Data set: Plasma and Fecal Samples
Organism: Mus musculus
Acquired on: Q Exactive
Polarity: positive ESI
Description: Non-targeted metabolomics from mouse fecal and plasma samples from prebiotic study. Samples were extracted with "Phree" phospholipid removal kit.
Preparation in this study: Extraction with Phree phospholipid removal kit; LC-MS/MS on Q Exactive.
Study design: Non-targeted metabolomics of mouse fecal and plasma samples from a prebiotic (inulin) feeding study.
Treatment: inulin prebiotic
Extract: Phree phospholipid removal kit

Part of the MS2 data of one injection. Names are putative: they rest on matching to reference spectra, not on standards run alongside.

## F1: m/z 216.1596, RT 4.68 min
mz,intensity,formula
79.0548,5,C6H7+ (C5H15NO3 lost)
81.0705,25,C6H9+ (C5H13NO3 lost)
82.0657,9,C5H8N+ (C6H14O3 lost)
92.9497,5,
93.0703,9,C7H9+ (C4H13NO3 lost)
97.0651,7,C6H9O+ (C5H13NO2 lost)
100.0762,100,C5H10NO+ (C6H12O2 lost)
107.0860,9,C8H11+ (C3H11NO3 lost)
116.0709,7,C5H10NO2+ (C6H12O lost)
121.1016,19,C9H13+ (C2H9NO3 lost)
123.0806,18,C8H11O+ (C3H11NO2 lost)
123.1169,6,C9H15+ (C2H7NO3 lost)
135.1170,16,C10H15+ (CH7NO3 lost)
138.1279,24,C9H16N+ (C2H6O3 lost)
141.0910,40,C8H13O2+ (C3H9NO lost)
151.9377,7,
153.1273,4,C10H17O+ (CH5NO2 lost)
156.1384,46,C9H18NO+ (C2H4O2 lost)
163.1118,20,C11H15O+ (2 H2O + NH3 lost)
181.1223,65,C11H17O2+ (H2O + NH3 lost)
193.0032,5,
199.1330,9,C11H19O3+ (NH3 lost)
216.1593,47,precursor
Assignment: Composition C11H22NO3+; not identified further.

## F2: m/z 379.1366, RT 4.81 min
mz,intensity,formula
95.8729,1,
102.0918,1,
119.9021,1,
145.0726,1,
185.0423,4,C6H10NaO5+ (C11H14O3 lost)
201.0535,1,C10H10NaO3+ (C7H14O5 lost)
216.0759,11,C11H13NaO3+•
217.0833,15,C11H14NaO3+ (C6H10O5 lost)
271.7047,1,
313.6998,2,
348.1174,1,
379.1360,100,precursor
Assignment: C17H24NaO8+; most likely C17H24O8 as [M+Na]+. No structure assigned. Class: Organooxygen compounds.
Structure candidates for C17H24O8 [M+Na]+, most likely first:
- Acantrifoside E, CC=Cc1cc(OC)c(OC2OC(CO)C(O)C(O)C2O)c(OC)c1, p=0.44
- other, p=0.56

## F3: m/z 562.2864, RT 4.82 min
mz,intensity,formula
81.0707,5,C6H9+
85.0293,10,C4H5O2+
87.0446,14,C4H7O2+
93.0704,7,C7H9+
95.0860,5,C7H11+
97.0289,22,C5H5O2+
107.0859,7,C8H11+
109.1016,8,C8H13+
115.0392,31,C5H7O3+
119.0857,9,C9H11+
121.1017,6,C9H13+
131.0854,4,C10H11+
133.0497,26,C5H9O4+
133.1015,5,C10H13+
145.1012,10,C11H13+
147.1167,11,C11H15+
149.1326,4,C11H17+
157.1012,34,C12H13+
159.1169,100,C12H15+
167.1064,6,C10H15O2+
175.1122,6,C12H15O+
177.1277,13,C12H17O+
177.1638,20,C13H21+
187.1481,47,C14H19+
193.1221,5,C12H17O2+
197.1326,7,C15H17+
205.1588,82,C14H21O+
215.1433,15,C15H19O+
233.1536,71,C15H21O2+
251.1648,15,C15H23O3+
Assignment: C26H44NO12+; most likely C26H40O12 as [M+NH4]+. No structure assigned.
Structure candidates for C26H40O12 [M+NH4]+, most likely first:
- CC1=CCCC(COC2OC(COC3OCC(O)(CO)C3O)C(O)C(O)C2O)=CC2OC(=O)C(C)C2CC1, p=0.40
- other, p=0.60

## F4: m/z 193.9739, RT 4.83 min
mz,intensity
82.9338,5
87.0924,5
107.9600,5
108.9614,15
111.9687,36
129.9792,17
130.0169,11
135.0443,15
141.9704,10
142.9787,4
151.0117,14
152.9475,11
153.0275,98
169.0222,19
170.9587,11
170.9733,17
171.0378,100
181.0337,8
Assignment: Unassigned.

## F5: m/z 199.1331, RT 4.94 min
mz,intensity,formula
79.0550,10,C6H7+ (C5H12O3 lost)
81.0704,4,C6H9+ (C5H10O3 lost)
83.0497,4,C5H7O+ (C6H12O2 lost)
85.0654,4,C5H9O+ (C6H10O2 lost)
93.0704,14,C7H9+ (C4H10O3 lost)
95.0862,6,C7H11+ (C4H8O3 lost)
97.0653,24,C6H9O+ (C5H10O2 lost)
105.0703,16,C8H9+ (C3H10O3 lost)
107.0859,5,C8H11+ (C3H8O3 lost)
119.0858,46,C9H11+ (C2H8O3 lost)
121.1014,100,C9H13+ (C2H6O3 lost)
123.0807,35,C8H11O+ (C3H8O2 lost)
135.1170,17,C10H15+ (CH2O2 + H2O lost)
139.1118,25,C9H15O+ (C2H4O2 lost)
145.1013,35,C11H13+ (3 H2O lost)
163.1117,43,C11H15O+ (2 H2O lost)
181.1224,32,C11H17O2+ (H2O lost)
Assignment: C11H19O3+; most likely C11H18O3 as [M+H]+. No structure assigned.

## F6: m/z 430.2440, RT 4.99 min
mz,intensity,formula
81.0704,7,C6H9+
93.0703,9,C7H9+
95.0496,6,C6H7O+
95.0859,6,
105.0702,7,C8H9+
107.0858,9,C8H11+
109.1015,10,C8H13+
119.0857,12,C9H11+
121.1014,7,C9H13+
131.0855,7,C10H11+
133.1012,6,C10H13+
145.1011,14,C11H13+
147.1167,13,C11H15+
149.0961,4,C10H13O+
149.1325,5,C11H17+
157.1012,32,C12H13+
159.1168,100,C12H15+
167.1065,5,C10H15O2+
175.1117,7,C12H15O+
177.1274,11,C12H17O+
177.1636,18,C13H21+
187.1480,51,C14H19+
197.1324,7,
205.1586,71,C14H21O+
215.1429,12,C15H19O+
233.1534,48,C15H21O2+ (C6H15NO6 lost)
251.1641,6,C15H23O3+ (C6H13NO5 lost)
Assignment: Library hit: sonchuside A; C21H32O8; [M+NH4]+; C1(O)C(O)C(CO)OC(OC2CC=C(C)CCC3C(C=C2C)OC(=O)C3C)C1O. Isomers are not excluded. Class: Lipids and lipid-like molecules / Prenol lipids.

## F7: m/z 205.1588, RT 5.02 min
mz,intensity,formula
79.0550,5,C6H7+ (C8H14O lost)
81.0705,16,C6H9+ (C8H12O lost)
91.0545,7,C7H7+ (C7H14O lost)
93.0705,18,C7H9+ (C7H12O lost)
95.0495,26,C6H7O+ (C8H14 lost)
95.0861,17,C7H11+ (C7H10O lost)
105.0703,18,C8H9+ (C6H12O lost)
107.0859,25,C8H11+ (C6H10O lost)
109.0651,11,C7H9O+ (C7H12 lost)
109.1013,25,C8H13+ (C6H8O lost)
111.0809,6,C7H11O+ (C7H10 lost)
113.9641,14,
117.0702,8,C9H9+ (C5H12O lost)
119.0859,24,C9H11+ (C5H10O lost)
121.0650,40,C8H9O+ (C6H12 lost)
121.1015,26,C9H13+ (C5H8O lost)
123.0809,6,C8H11O+ (C6H10 lost)
131.0856,10,C10H11+ (C4H10O lost)
131.9744,6,
133.1011,18,C10H13+ (C4H8O lost)
135.0806,16,C9H11O+ (C5H10 lost)
135.1170,8,C10H15+ (C4H6O lost)
140.9821,4,
145.1011,32,C11H13+ (C3H8O lost)
147.1169,36,C11H15+ (C3H6O lost)
149.0961,23,C10H13O+ (C4H8 lost)
149.1325,8,C11H17+ (C3H4O lost)
159.0912,5,
159.1170,18,C12H15+ (C2H6O lost)
161.1328,12,C12H17+ (C2H4O lost)
163.1118,13,C11H15O+ (C3H6 lost)
163.1482,7,C12H19+ (C2H2O lost)
177.1271,5,C12H17O+ (C2H4 lost)
177.1638,27,C13H21+ (CO lost)
187.1481,51,C14H19+ (H2O lost)
205.1586,100,precursor
Assignment: Composition C14H21O+; not identified further. May be an in-source fragment of F6.

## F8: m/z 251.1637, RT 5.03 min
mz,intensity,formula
75.0452,5,C3H7O2+ (C12H16O lost)
81.0706,17,C6H9+ (C9H14O3 lost)
83.0481,4,
84.9601,9,
93.0704,11,C7H9+ (C8H14O3 lost)
95.0498,18,C6H7O+ (C9H16O2 lost)
95.0860,12,C7H11+ (C8H12O3 lost)
105.0702,13,C8H9+ (C7H14O3 lost)
107.0859,14,C8H11+ (C7H12O3 lost)
109.1016,28,C8H13+ (C7H10O3 lost)
119.0856,15,C9H11+ (C6H12O3 lost)
121.1017,17,C9H13+ (C6H10O3 lost)
123.0418,26,
123.0810,7,C8H11O+ (C7H12O2 lost)
127.8573,6,
129.8373,5,
133.1010,11,C10H13+ (C5H10O3 lost)
135.0804,10,C9H11O+ (C6H12O2 lost)
145.1012,13,C11H13+ (C4H10O3 lost)
147.1167,10,C11H15+ (C4H8O3 lost)
148.1919,5,
149.0959,13,C10H13O+ (C5H10O2 lost)
157.1016,11,C12H13+ (C3H10O3 lost)
159.1169,67,C12H15+ (C3H8O3 lost)
163.0730,20,
177.1282,18,C12H17O+ (C3H6O2 lost)
177.1637,13,C13H21+ (C2H2O3 lost)
186.9474,9,
187.1481,51,C14H19+ (CH2O2 + H2O lost)
204.9577,19,
205.1589,100,C14H21O+ (CH2O2 lost)
222.9388,7,
233.1533,28,C15H21O2+ (H2O lost)
251.1625,30,precursor
Assignment: C15H23O3+; most likely C15H22O3 as [M+H]+. No structure assigned. Class: Prenol lipids.

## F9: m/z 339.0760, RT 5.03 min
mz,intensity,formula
93.0339,3,C6H5O+
108.0450,2,C6H6NO+
110.0350,1,C4H4N3O+
120.0446,5,C7H6NO+
126.0666,1,C5H8N3O+
127.0502,1,C5H7N2O2+
136.0394,6,C7H6NO2+
138.0547,2,C7H8NO2+
148.0506,5,C7H6N3O+ (C6H9NO4S lost)
154.0612,12,C6H8N3O2+ (C7H7NO3S lost)
155.0690,24,C6H9N3O2+•
156.0768,27,C6H10N3O2+ (C7H5NO3S lost)
170.0560,2,C6H8N3O3+ (C7H7NO2S lost)
184.0061,11,C7H6NO3S+ (C6H9N3O2 lost)
198.0217,3,C8H8NO3S+ (C5H7N3O2 lost)
201.0539,4,
218.0228,3,
258.0754,2,
273.0978,12,C13H13N4O3+ (H2O2S lost)
313.6686,2,
339.0757,100,precursor
Assignment: C13H15N4O5S+; most likely C13H14N4O5S as [M+H]+. No structure assigned. Class: Benzene and substituted derivatives.
Structure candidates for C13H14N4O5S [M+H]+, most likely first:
- COc1cc(NS(=O)(=O)c2ccc(NC=O)cc2)nc(OC)n1, p=0.49
- COc1cc(OC)nc(NS(=O)(=O)c2ccc(NC=O)cc2)n1 (in silico), p=0.06
- other, p=0.45

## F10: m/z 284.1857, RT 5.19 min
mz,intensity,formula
81.0707,10,C6H9+
83.0498,100,C5H7O+
97.0655,7,C6H9O+ (C9H17NO3 lost)
97.1016,5,C7H13+ (C8H13NO4 lost)
107.0860,17,C8H11+ (C7H15NO4 lost)
117.0703,10,C9H9+ (C6H17NO4 lost)
119.0857,17,C9H11+ (C6H15NO4 lost)
133.1010,7,C10H13+ (C5H13NO4 lost)
135.0808,18,C9H11O+ (C6H15NO3 lost)
135.1177,7,C10H15+ (C5H11NO4 lost)
145.1012,26,C11H13+ (C4H13NO4 lost)
147.1168,22,C11H15+ (C4H11NO4 lost)
152.1069,8,C9H14NO+ (C6H12O3 lost)
153.0911,34,C9H13O2+ (C6H13NO2 lost)
157.1015,32,C12H13+ (C3H13NO4 lost)
163.0754,15,
175.1118,19,C12H15O+ (C3H11NO3 lost)
175.1479,15,C13H19+ (C2H7NO4 lost)
176.0520,7,
181.0859,56,C10H13O3+ (C5H13NO lost)
185.1331,30,C14H17+ (CH9NO4 lost)
191.1070,42,C12H15O2+ (C3H11NO2 lost)
199.0962,57,C10H15O4+ (C5H11N lost)
203.1424,27,
205.1229,8,C13H17O2+ (C2H9NO2 lost)
221.1541,11,C14H21O2+ (CH5NO2 lost)
231.1379,30,C15H19O2+ (2 H2O + NH3 lost)
243.0873,18,
249.1237,5,
249.1481,29,C15H21O3+ (H2O + NH3 lost)
267.1587,16,C15H23O4+ (NH3 lost)
284.1863,20,precursor
Assignment: Composition C15H26NO4+; not identified further.

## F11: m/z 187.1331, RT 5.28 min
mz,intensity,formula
81.0705,49,C6H9+ (C4H10O3 lost)
83.0861,25,C6H11+ (C4H8O3 lost)
84.9603,9,
91.0548,5,C7H7+ (C3H12O3 lost)
93.0704,16,C7H9+ (C3H10O3 lost)
95.0859,4,C7H11+ (C3H8O3 lost)
97.1015,4,C7H13+ (C3H6O3 lost)
105.0702,6,C8H9+ (C2H10O3 lost)
107.0860,5,C8H11+ (C2H8O3 lost)
109.1016,7,C8H13+ (C2H6O3 lost)
111.0808,7,C7H11O+ (C3H8O2 lost)
119.9754,5,
123.1171,100,C9H15+ (CH2O2 + H2O lost)
133.1013,37,C10H13+ (3 H2O lost)
141.1274,4,C9H17O+ (CH2O2 lost)
151.1117,8,C10H15O+ (2 H2O lost)
163.9878,9,
187.1330,25,precursor
Assignment: C10H19O3+; most likely C10H18O3 as [M+H]+. No structure assigned.

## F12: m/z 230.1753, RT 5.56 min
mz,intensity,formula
109.1015,7,C8H13+ (C4H11NO3 lost)
111.0809,5,C7H11O+ (C5H13NO2 lost)
119.0859,8,C9H11+ (C3H13NO3 lost)
121.1014,23,C9H13+ (C3H11NO3 lost)
135.1168,6,C10H15+ (C2H9NO3 lost)
137.0962,34,C9H13O+ (C3H11NO2 lost)
149.1326,20,C11H17+ (CH7NO3 lost)
153.1276,4,C10H17O+ (C2H7NO2 lost)
177.1275,36,C12H17O+ (2 H2O + NH3 lost)
195.1380,100,C12H19O2+ (H2O + NH3 lost)
213.1484,14,C12H21O3+ (NH3 lost)
Assignment: C12H24NO3+; most likely C12H20O3 as [M+NH4]+. No structure assigned. Class: Lactones.
